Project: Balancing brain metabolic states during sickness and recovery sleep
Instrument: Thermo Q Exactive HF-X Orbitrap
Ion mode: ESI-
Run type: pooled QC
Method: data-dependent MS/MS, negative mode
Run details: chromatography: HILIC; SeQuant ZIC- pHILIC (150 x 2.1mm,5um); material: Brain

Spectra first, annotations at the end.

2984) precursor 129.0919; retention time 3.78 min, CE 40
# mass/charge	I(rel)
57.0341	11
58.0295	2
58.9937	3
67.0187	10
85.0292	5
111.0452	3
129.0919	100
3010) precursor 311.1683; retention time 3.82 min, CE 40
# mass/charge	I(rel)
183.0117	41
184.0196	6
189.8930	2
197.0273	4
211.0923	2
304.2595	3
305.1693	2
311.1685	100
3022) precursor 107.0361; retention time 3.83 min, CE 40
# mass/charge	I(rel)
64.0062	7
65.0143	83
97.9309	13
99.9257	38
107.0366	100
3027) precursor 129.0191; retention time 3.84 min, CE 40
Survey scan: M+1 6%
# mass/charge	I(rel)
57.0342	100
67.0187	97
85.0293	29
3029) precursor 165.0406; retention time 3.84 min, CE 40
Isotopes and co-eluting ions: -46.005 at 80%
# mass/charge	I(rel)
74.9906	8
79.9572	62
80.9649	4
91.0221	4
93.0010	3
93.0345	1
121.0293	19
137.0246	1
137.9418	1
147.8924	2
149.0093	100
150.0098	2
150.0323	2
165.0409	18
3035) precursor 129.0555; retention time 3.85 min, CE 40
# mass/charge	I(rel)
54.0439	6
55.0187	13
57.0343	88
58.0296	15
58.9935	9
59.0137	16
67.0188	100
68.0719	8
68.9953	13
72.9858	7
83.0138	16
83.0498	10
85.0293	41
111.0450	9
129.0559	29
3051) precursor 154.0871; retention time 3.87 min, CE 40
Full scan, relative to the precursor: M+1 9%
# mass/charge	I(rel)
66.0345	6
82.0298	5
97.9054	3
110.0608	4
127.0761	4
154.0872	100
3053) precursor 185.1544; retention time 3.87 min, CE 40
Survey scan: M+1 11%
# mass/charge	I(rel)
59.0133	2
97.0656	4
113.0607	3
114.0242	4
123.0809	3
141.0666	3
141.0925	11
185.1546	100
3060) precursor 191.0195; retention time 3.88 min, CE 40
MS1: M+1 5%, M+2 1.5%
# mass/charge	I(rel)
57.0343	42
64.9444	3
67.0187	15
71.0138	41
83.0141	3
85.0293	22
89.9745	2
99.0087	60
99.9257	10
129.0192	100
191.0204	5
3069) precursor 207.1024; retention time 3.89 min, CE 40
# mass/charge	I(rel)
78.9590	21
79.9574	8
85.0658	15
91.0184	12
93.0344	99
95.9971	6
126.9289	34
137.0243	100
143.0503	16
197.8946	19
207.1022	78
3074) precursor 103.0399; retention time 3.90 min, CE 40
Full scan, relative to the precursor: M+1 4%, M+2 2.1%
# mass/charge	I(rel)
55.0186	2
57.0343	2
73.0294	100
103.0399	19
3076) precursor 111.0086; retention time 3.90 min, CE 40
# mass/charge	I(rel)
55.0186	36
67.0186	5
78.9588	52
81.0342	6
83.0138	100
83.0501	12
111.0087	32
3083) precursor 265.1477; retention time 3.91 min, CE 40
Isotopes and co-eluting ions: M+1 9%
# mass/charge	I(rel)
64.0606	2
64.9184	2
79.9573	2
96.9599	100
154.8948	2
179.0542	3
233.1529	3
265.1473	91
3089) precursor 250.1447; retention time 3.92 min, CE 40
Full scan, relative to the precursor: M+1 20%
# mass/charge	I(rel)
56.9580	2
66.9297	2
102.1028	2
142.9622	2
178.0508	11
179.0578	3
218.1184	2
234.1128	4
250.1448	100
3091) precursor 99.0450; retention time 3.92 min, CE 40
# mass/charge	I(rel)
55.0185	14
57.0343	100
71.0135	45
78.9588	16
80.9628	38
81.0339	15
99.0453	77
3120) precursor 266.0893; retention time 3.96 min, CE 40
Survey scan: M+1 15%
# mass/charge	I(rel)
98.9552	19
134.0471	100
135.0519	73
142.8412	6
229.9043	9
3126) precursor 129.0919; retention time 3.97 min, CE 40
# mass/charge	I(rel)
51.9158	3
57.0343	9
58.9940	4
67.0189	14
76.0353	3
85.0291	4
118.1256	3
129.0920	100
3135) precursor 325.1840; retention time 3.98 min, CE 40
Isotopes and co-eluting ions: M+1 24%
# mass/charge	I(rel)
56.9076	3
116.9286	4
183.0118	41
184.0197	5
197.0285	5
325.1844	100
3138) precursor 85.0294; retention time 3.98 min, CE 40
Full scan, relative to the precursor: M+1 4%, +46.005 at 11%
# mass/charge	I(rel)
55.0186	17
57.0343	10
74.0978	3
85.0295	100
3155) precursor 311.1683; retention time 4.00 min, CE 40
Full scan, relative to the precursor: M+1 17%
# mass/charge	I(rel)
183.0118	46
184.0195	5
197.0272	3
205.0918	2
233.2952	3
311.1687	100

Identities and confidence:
2984 (129.0919): Likely formula C7H14O2 ([M-H]-, ion C7H13O2-). Class: Fatty Acyls.
Peaks: 57.0341 C3H5O- | 67.0187 C4H3O- | 85.0292 C4H5O2- | 129.0919 precursor
3010 (311.1683): Likely formula C17H28O3S ([M-H]-, ion C17H27O3S-). Class: Benzene and substituted derivatives.
Candidates for C17H28O3S [M-H]-, with the chance of each: 4-undecan-3-ylbenzenesulfonic acid, CCCCCCCCC(CC)c1ccc(S(=O)(=O)O)cc1 (0.13) | 4-undecan-6-ylbenzenesulfonic acid, CCCCCC(CCCCC)c1ccc(S(=O)(=O)O)cc1 (0.11) | C11-LAS, CCCCCCC(CCCC)c1ccc(S(=O)(=O)O)cc1 (0.07) | 4-undecan-2-ylbenzenesulfonic acid, CCCCCCCCCC(C)c1ccc(S(=O)(=O)O)cc1 (0.07) | something else (0.62)
Peaks: 183.0117 C8H7O3S- | 184.0196 C8H8O3S-• | 197.0273 C9H9O3S- | 311.1685 precursor
3022 (107.0361): Likely formula C4H4N4 ([M-H]-, ion C4H3N4-).
Peaks: 65.0143 C3HN2- | 107.0366 precursor
3027 (129.0191): The ion is C5H5O4-.
Peaks: 57.0342 C3H5O- | 67.0187 C4H3O- | 85.0293 C4H5O2-
3029 (165.0406): Unassigned.
3035 (129.0555): The ion is C6H9O3-.
Peaks: 55.0187 C3H3O- | 57.0343 C3H5O- | 59.0137 C2H3O2- | 67.0188 C4H3O- | 83.0138 C4H3O2- | 83.0498 C5H7O- | 85.0293 C4H5O2- | 111.0450 C6H7O2- | 129.0559 precursor
3051 (154.0871): Likely formula C8H13NO2 ([M-H]-, ion C8H12NO2-).
Peaks: 66.0345 C4H4N- | 82.0298 C4H4NO- | 110.0608 C6H8NO- | 127.0761 C7H11O2- | 154.0872 precursor
3053 (185.1544): Likely formula C11H22O2 ([M-H]-, ion C11H21O2-).
Peaks: 59.0133 C2H3O2- | 97.0656 C6H9O- | 113.0607 C6H9O2- | 123.0809 C8H11O- | 141.0925 C8H13O2- | 185.1546 precursor
3060 (191.0195): The ion is C6H7O7-.
Candidates for C6H8O7 [M-H]-, with the chance of each: Citric acid, O=C(O)CC(O)(CC(=O)O)C(=O)O (0.43) | Isocitric acid, O=C(O)CC(C(=O)O)C(O)C(=O)O (0.06) | Glucaro-1,4-lactone, O=C1OC(C(O)C(=O)O)C(O)C1O (0.06) | something else (0.45)
Peaks: 57.0343 C3H5O- | 67.0187 C4H3O- | 71.0138 C3H3O2- | 85.0293 C4H5O2- | 99.0087 C4H3O3- | 129.0192 C5H5O4- | 191.0204 precursor
3069 (207.1024): Likely formula C12H16O3 ([M-H]-, ion C12H15O3-). Class: Benzene and substituted derivatives.
Candidates for C12H16O3 [M-H]-, with the chance of each: Isoamyl salicylate, CC(C)CCOC(=O)c1ccccc1O (0.32) | Amyl salicylate, CCCCCOC(=O)c1ccccc1O (0.21) | 2-methylbutyl 2-hydroxybenzoate, CCC(C)COC(=O)c1ccccc1O (0.04) | something else (0.43)
Peaks: 85.0658 C5H9O- | 93.0344 C6H5O- | 137.0243 C7H5O3- | 143.0503 C10H7O- | 207.1022 precursor
3074 (103.0399): The ion is C4H7O3-.
Peaks: 73.0294 C3H5O2- | 103.0399 precursor
3076 (111.0086): Likely formula C5H4O3 ([M-H]-, ion C5H3O3-).
Candidates for C5H4O3 [M-H]-, with the chance of each: 3-hydroxy-2H-pyran-2-one, O=c1occcc1O (0.30) | 5-hydroxyfuran-2-carbaldehyde, O=Cc1ccc(O)o1 (0.11) | 3-hydroxyfuran-2-carbaldehyde, O=Cc1occc1O (0.06) | 5-hydroxypyran-2-one, O=c1ccc(O)co1 (0.05) | 5-hydroxycyclopent-3-ene-1,2-dione, O=C1C=CC(O)C1=O (in silico) (0.03) | something else (0.45)
Peaks: 55.0186 C3H3O- | 67.0186 C4H3O- | 83.0138 C4H3O2- | 111.0087 precursor
3083 (265.1477): Likely formula C12H26O4S ([M-H]-, ion C12H25O4S-). Class: Organic sulfuric acids and derivatives.
Candidates for C12H26O4S [M-H]-, with the chance of each: Dodecyl sulfate, CCCCCCCCCCCCOS(=O)(=O)O (0.30) | dodecan-5-yl hydrogen sulfate, CCCCCCCC(CCCC)OS(=O)(=O)O (0.05) | dodecan-6-yl hydrogen sulfate, CCCCCCC(CCCCC)OS(=O)(=O)O (0.05) | 2-methylundecyl hydrogen sulfate, CCCCCCCCCC(C)COS(=O)(=O)O (0.04) | 7-methylundecyl hydrogen sulfate, CCCCC(C)CCCCCCOS(=O)(=O)O (0.04) | something else (0.52)
Peaks: 96.9599 HO4S- | 265.1473 precursor
3089 (250.1447): Likely formula C14H21NO3 ([M-H]-, ion C14H20NO3-).
Peaks: 178.0508 C9H8NO3- | 179.0578 C9H9NO3-• | 218.1184 C13H16NO2- | 234.1128 C13H16NO3- | 250.1448 precursor
3091 (99.0450): Likely formula C5H8O2 ([M-H]-, ion C5H7O2-).
Candidates for C5H8O2 [M-H]-, with the chance of each: penta-1,4-diene-2,4-diol, C=C(O)CC(=C)O (0.13) | Cyclobutanecarboxylic acid, O=C(O)C1CCC1 (0.13) | Allyl acetate, C=CCOC(C)=O (0.03) | something else (0.71)
Peaks: 55.0185 C3H3O- | 57.0343 C3H5O- | 71.0135 C3H3O2- | 81.0339 C5H5O- | 99.0453 precursor
3120 (266.0893): Likely formula C10H13N5O4 ([M-H]-, ion C10H12N5O4-).
Candidates for C10H13N5O4 [M-H]-, with the chance of each: Adenosine, Nc1ncnc2c1ncn2C1OC(CO)C(O)C1O (0.37) | 2-(hydroxymethyl)-5-(2-imino-1H-purin-9-yl)oxolane-3,4-diol, N=c1nc2c(c[nH]1)ncn2C1OC(CO)C(O)C1O (0.06) | Nc1nncc2c1ncn2C1OC(CO)C(O)C1O (0.05) | Nc1nccc2c1nnn2C1OC(CO)C(O)C1O (0.04) | something else (0.48)
Peaks: 134.0471 C5H4N5-
3126 (129.0919): Likely formula C7H14O2 ([M-H]-, ion C7H13O2-).
Peaks: 57.0343 C3H5O- | 67.0189 C4H3O- | 85.0291 C4H5O2- | 129.0920 precursor
3135 (325.1840): Likely formula C18H30O3S ([M-H]-, ion C18H29O3S-). Class: Benzene and substituted derivatives.
Candidates for C18H30O3S [M-H]-, with the chance of each: Dodecylbenzenesulfonic acid, CCCCCCCCCCCCc1ccc(S(=O)(=O)O)cc1 (0.30) | 4-dodecan-3-ylbenzenesulfonic acid, CCCCCCCCCC(CC)c1ccc(S(=O)(=O)O)cc1 (0.09) | something else (0.61)
Peaks: 183.0118 C8H7O3S- | 184.0197 C8H8O3S-• | 197.0285 C9H9O3S- | 325.1844 precursor
3138 (85.0294): Likely formula C4H6O2 ([M-H]-, ion C4H5O2-).
Candidates for C4H6O2 [M-H]-, with the chance of each: Methacrylic acid, C=C(C)C(=O)O (0.25) | Cyclopropane carboxylic acid, O=C(O)C1CC1 (0.08) | 3-methyl-2H-oxet-4-ol, CC1=C(O)OC1 (0.04) | something else (0.63)
Peaks: 55.0186 C3H3O- | 57.0343 C3H5O- | 85.0295 precursor
3155 (311.1683): Likely formula C17H28O3S ([M-H]-, ion C17H27O3S-). Class: Benzene and substituted derivatives.
Candidates for C17H28O3S [M-H]-, with the chance of each: 4-undecan-3-ylbenzenesulfonic acid, CCCCCCCCC(CC)c1ccc(S(=O)(=O)O)cc1 (0.13) | 4-undecan-6-ylbenzenesulfonic acid, CCCCCC(CCCCC)c1ccc(S(=O)(=O)O)cc1 (0.11) | C11-LAS, CCCCCCC(CCCC)c1ccc(S(=O)(=O)O)cc1 (0.07) | 4-undecan-2-ylbenzenesulfonic acid, CCCCCCCCCC(C)c1ccc(S(=O)(=O)O)cc1 (0.07) | something else (0.62)
Peaks: 183.0118 C8H7O3S- | 184.0195 C8H8O3S-• | 197.0272 C9H9O3S- | 311.1687 precursor
